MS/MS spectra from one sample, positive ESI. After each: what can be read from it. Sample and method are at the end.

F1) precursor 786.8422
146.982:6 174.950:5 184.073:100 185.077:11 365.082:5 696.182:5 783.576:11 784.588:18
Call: Not annotated. Eluted at 670 s.

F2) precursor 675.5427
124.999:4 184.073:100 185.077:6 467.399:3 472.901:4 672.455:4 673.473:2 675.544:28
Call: Fragments are those of a sphingomyelin. Mass fits SM 32:1;O2, C37H75N2O6P, as [M+H]+. Sum composition; the individual chains are not resolved. Eluted at 672 s.

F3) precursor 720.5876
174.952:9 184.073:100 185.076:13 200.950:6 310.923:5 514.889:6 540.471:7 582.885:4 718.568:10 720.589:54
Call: ether phosphatidylcholine; PC O-32:0; C40H82NO7P; [M+H]+. Sum composition; the individual chains are not resolved. Eluted at 700 s.

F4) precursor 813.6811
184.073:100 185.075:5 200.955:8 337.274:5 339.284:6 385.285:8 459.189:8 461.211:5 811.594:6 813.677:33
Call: Fragments are those of a sphingomyelin. Mass fits SM 42:2;O2, C47H93N2O6P, as [M+H]+. Only the total of carbons and double bonds is known. Eluted at 713 s.

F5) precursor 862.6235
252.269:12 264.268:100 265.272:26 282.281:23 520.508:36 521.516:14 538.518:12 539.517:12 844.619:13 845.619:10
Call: [M+H]+ of Hex2Cer 18:1;O2/16:0, C46H87NO13; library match, given at the level the spectrum supports. Eluted at 717 s.
Assigned peaks: 844.619: C46H86NO12+ (H2O lost); 538.518: C34H68NO3+; 520.508: C34H66NO2+; 264.268: C18H34N+; 252.269: C17H34N+

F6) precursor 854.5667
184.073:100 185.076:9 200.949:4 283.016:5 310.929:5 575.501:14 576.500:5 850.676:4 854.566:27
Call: Level 3: PC 42:10 | C50H80NO8P | [M+H]+. Eluted at 720 s.
Assigned peaks: 854.566: precursor; 576.500: C36H66NO4+; 575.501: C37H67O4+; 283.016: C15H8O4P+

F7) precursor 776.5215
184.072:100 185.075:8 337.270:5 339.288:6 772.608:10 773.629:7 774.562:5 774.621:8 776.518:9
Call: PC 36:7, C44H74NO8P, [M+H]+; phosphatidylcholine by its class-specific fragments. Eluted at 728 s.
Assigned peaks: 776.518: precursor; 339.288: C21H39O3+; 337.270: C21H37O3+

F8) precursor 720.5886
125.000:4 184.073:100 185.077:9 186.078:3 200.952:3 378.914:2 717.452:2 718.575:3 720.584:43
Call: Level 3: PC O-32:0 | C40H82NO7P | [M+H]+. Eluted at 732 s.

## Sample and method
Organism or sample type: Homo sapiens
Instrument: maXis
Extract: ethyl acetate:methanol:water 2:2:1
Material: lung tissue
Clinical group: cystic fibrosis
Dataset: Cystic Fibrosis Human lung tissue
Tags: cystic fibrosis, human tissue, lung
Accession: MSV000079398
